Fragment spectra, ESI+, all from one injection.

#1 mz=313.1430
1. 57.0706  42 [C4H9+]
2. 71.0861  28
3. 81.0704  36
4. 91.0547  999 [C7H7+]
5. 95.0859  42 [C7H11+]
6. 109.1015  24
7. 137.0961  25
8. 149.0233  412 [C8H5O3+]
9. 301.7029  24
Call: Benzyl butyl phthalate, CCCCOC(=O)c1ccccc1C(=O)OCc1ccccc1 or a close isomer (C19H20O4, [M+H]+). Class: Benzene and substituted derivatives. It comes off at 10.2 min.
Candidates for C19H20O4 [M+H]+, with the chance of each: Benzyl butyl phthalate, CCCCOC(=O)c1ccccc1C(=O)OCc1ccccc1 (0.92); none of these (0.08)

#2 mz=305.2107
1. 93.0704  34
2. 95.0860  35
3. 105.0703  28
4. 107.0859  39
5. 119.0858  47 [C9H11+]
6. 131.0857  31
7. 133.1013  57 [C10H13+]
8. 145.1012  53 [C11H13+]
9. 147.0805  33
10. 157.1012  34
11. 159.1169  28
12. 161.0961  237 [C11H13O+]
13. 175.1118  33
14. 227.1794  44 [C17H23+ loss of C2H6O3]
15. 245.1900  125 [C17H25O+ loss of C2H4O2]
16. 255.1743  57 [C18H23O+ loss of CH6O2]
17. 273.1848  999 [C18H25O2+ loss of CH4O]
18. 305.2107  77 [C19H29O3+ precursor]
Call: Ion formula C19H29O3+; adduct and structure open. It comes off at 10.2 min.

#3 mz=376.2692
1. 55.0550  27
2. 83.0861  54 [C6H11+]
3. 97.1016  243 [C7H13+]
4. 107.0859  100 [C8H11+]
5. 125.0962  471 [C8H13O+]
6. 135.0805  96 [C9H11O+]
7. 153.0910  107 [C9H13O2+]
8. 157.1223  93 [C9H17O2+]
9. 171.1015  31
10. 185.1172  53 [C10H17O3+]
11. 189.1122  29
12. 203.1277  999 [C10H19O4+]
13. 345.2271  165 [C18H33O6+ loss of CH5N]
14. 359.2427  42 [C19H35O6+ loss of NH3]
Call: Ion formula C19H38NO6+; adduct and structure open. Class: Fatty Acyls. It comes off at 10.2 min.

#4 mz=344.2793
1. 81.0704  123 [C6H9+]
2. 83.0861  145 [C6H11+]
3. 93.0704  104 [C7H9+]
4. 95.0859  95 [C7H11+]
5. 97.1016  172 [C7H13+]
6. 99.0809  113 [C6H11O+]
7. 107.0860  96 [C8H11+]
8. 125.0964  189 [C8H13O+]
9. 133.1013  91 [C10H13+]
10. 149.1326  109 [C11H17+]
11. 165.1274  171 [C11H17O+]
12. 193.1225  129
13. 195.1381  135
14. 203.1277  277 [C10H19O4+]
15. 225.1482  104
16. 277.2161  999 [C18H29O2+ loss of CH9NO2]
17. 303.1926  184
18. 309.2422  615 [C19H33O3+ loss of H2O + NH3]
Call: Ion formula C19H38NO4+; adduct and structure open. It comes off at 10.3 min.

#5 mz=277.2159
1. 67.0549  104 [C5H7+]
2. 69.0705  83 [C5H9+]
3. 79.0548  101 [C6H7+]
4. 81.0704  141 [C6H9+]
5. 93.0703  241 [C7H9+]
6. 95.0496  70 [C6H7O+]
7. 95.0860  97 [C7H11+]
8. 105.0702  71 [C8H9+]
9. 107.0859  166 [C8H11+]
10. 121.1014  93 [C9H13+]
11. 133.1012  67 [C10H13+]
12. 135.1168  104 [C10H15+]
13. 147.1168  88 [C11H15+]
14. 149.1325  109 [C11H17+]
15. 151.1117  110 [C10H15O+]
16. 161.1324  111 [C12H17+]
17. 259.2054  59 [C18H27O+ loss of H2O]
18. 277.2159  999 [C18H29O2+ precursor]
Call: Ion formula C18H29O2+; adduct and structure open. May be an in-source fragment. Possibly an in-source product of scan 4. It comes off at 10.4 min.

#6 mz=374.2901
1. 67.0549  35
2. 81.0704  76 [C6H9+]
3. 95.0859  77 [C7H11+]
4. 109.1015  55 [C8H13+]
5. 123.1171  82 [C9H15+]
6. 167.1064  49 [C10H15O2+]
7. 216.7664  138
8. 229.1949  45 [C17H25+]
9. 247.2054  54 [C17H27O+]
10. 265.2167  38
11. 275.2005  50 [C18H27O2+ loss of C2H13NO3]
12. 279.2317  999 [C18H31O2+ loss of C2H9NO3]
13. 281.2474  30
14. 293.2108  99 [C18H29O3+ loss of C2H11NO2]
15. 307.2264  50 [C19H31O3+ loss of CH9NO2]
16. 325.2371  127 [C19H33O4+ loss of CH7NO]
17. 356.2572  42
18. 357.2632  31
Call: Ion C20H40NO5+, likely [M+NH4]+ of C20H36O5; structure open. It comes off at 10.4 min.

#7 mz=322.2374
1. 57.0706  76 [C4H9+]
2. 71.0861  283 [C5H11+]
3. 89.0602  176
4. 97.1016  159 [C7H13+]
5. 99.0809  223 [C6H11O+]
6. 107.0859  128 [C8H11+]
7. 125.0962  288 [C8H13O+]
8. 135.0805  79 [C9H11O+]
9. 151.0964  191
10. 153.0910  85 [C9H13O2+]
11. 164.1070  313 [C10H14NO+]
12. 192.1381  628 [C12H18NO+]
13. 203.1277  242
14. 217.0612  242
15. 262.2159  72
16. 290.2110  747 [C18H28NO2+ loss of CH4O]
17. 305.2673  70
18. 322.2369  999 [C19H32NO3+ precursor]
Call: Ion C19H32NO3+, likely [M+H]+ of C19H31NO3; structure open. Class: Organooxygen compounds. It comes off at 10.5 min.

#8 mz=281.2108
1. 67.0549  197 [C5H7+]
2. 69.0705  278 [C5H9+]
3. 71.0862  488 [C5H11+]
4. 81.0704  337 [C6H9+]
5. 83.0861  267 [C6H11+]
6. 95.0860  422 [C7H11+]
7. 97.1016  242 [C7H13+]
8. 99.0808  551 [C6H11O+]
9. 107.0859  179 [C8H11+]
10. 109.1014  239 [C8H13+]
11. 121.1013  194 [C9H13+]
12. 133.1012  666 [C10H13+]
13. 137.0961  426 [C9H13O+]
14. 147.1168  214 [C11H15+]
15. 179.1065  175 [C11H15O2+]
16. 203.1794  987 [C15H23+ loss of C2H6O3]
17. 231.1742  999 [C16H23O+ loss of CH6O2]
18. 249.1849  700 [C16H25O2+ loss of CH4O]
Call: Ion formula C17H29O3+; adduct and structure open. It comes off at 10.5 min.

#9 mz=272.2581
1. 57.0707  181 [C4H9+]
2. 69.0705  229 [C5H9+]
3. 71.0862  127 [C5H11+]
4. 81.0705  159 [C6H9+]
5. 83.0862  199 [C6H11+]
6. 95.0860  109 [C7H11+]
7. 97.1017  205 [C7H13+]
8. 100.0761  126
9. 109.1015  83 [C8H13+]
10. 123.1169  91 [C9H15+]
11. 135.1169  96 [C10H15+]
12. 139.1112  80 [C9H15O+]
13. 188.1434  127
14. 219.2110  236 [C16H27+ loss of 2 H2O + NH3]
15. 230.1396  162
16. 237.2217  222 [C16H29O+ loss of H2O + NH3]
17. 254.2478  999 [C16H32NO+ loss of H2O]
18. 272.2582  165 [C16H34NO2+ precursor]
Call: Ion formula C16H34NO2+; adduct and structure open. It comes off at 10.5 min.

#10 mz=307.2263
1. 67.0549  189 [C5H7+]
2. 71.0862  112
3. 79.0547  116 [C6H7+]
4. 81.0704  204 [C6H9+]
5. 93.0703  145 [C7H9+]
6. 95.0860  133 [C7H11+]
7. 107.0858  172 [C8H11+]
8. 109.1015  122 [C8H13+]
9. 121.1014  140 [C9H13+]
10. 125.0962  198 [C8H13O+]
11. 133.1013  140 [C10H13+]
12. 149.0962  242 [C10H13O+]
13. 177.1274  121 [C12H17O+]
14. 203.1275  163
15. 220.9366  128
16. 257.1898  187 [C18H25O+ loss of CH6O2]
17. 275.2004  999 [C18H27O2+ loss of CH4O]
18. 307.2264  542 [C19H31O3+ precursor]
Call: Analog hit: FA 18:2;O3 | [M+H-2H2O]+ | delta +14.0157 | +CH2. 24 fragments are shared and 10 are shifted. That gives C19H31O3+. Probably one more CH2 (methylated form or homolog); the site is not known. The link is tentative. It comes off at 10.5 min.

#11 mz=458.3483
1. 57.0707  90 [C4H9+]
2. 71.0861  334 [C5H11+]
3. 85.1018  193 [C6H13+]
4. 89.0602  641
5. 121.0650  510 [C8H9O+]
6. 130.0865  78
7. 133.0859  513
8. 147.0807  78 [C10H11O+]
9. 165.0910  360 [C10H13O2+]
10. 177.1122  87
11. 209.1172  153 [C12H17O3+]
12. 220.9344  83
13. 220.9509  100
14. 227.1275  61 [C12H19O4+]
15. 247.2055  176 [C17H27O+]
16. 291.2320  229
17. 315.1801  999 [C16H27O6+]
18. 441.3206  440 [C25H45O6+ loss of NH3]
Call: Ion formula C25H48NO6+; adduct and structure open. Class: Benzene and substituted derivatives. It comes off at 10.6 min.

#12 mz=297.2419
1. 57.0706  236 [C4H9+]
2. 67.0549  288 [C5H7+]
3. 69.0706  96 [C5H9+]
4. 81.0704  498 [C6H9+]
5. 95.0860  529 [C7H11+]
6. 107.0857  83 [C8H11+]
7. 109.1015  453 [C8H13+]
8. 121.1013  96 [C9H13+]
9. 123.1170  276 [C9H15+]
10. 127.1118  187 [C8H15O+]
11. 135.1168  120 [C10H15+]
12. 137.1326  95 [C10H17+]
13. 155.1429  113 [C10H19O+]
14. 169.1222  999 [C10H17O2+]
15. 183.1379  137 [C11H19O2+]
16. 251.2365  93 [C17H31O+ loss of CH2O2]
17. 261.2211  107 [C18H29O+ loss of 2 H2O]
18. 279.2316  790 [C18H31O2+ loss of H2O]
Call: Ion formula C18H33O3+; adduct and structure open. It comes off at 10.6 min.

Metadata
Source given for the study: Synechococcus and Environmental
Mass spectrometer: Q-Exactive HF
Preparation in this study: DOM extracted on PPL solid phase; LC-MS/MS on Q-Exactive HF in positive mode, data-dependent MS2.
Method: Q-Exactive HF, positive mode, MS2
Title: InterLab DOM Comparison Lab 8 - Raw and mzML files
MassIVE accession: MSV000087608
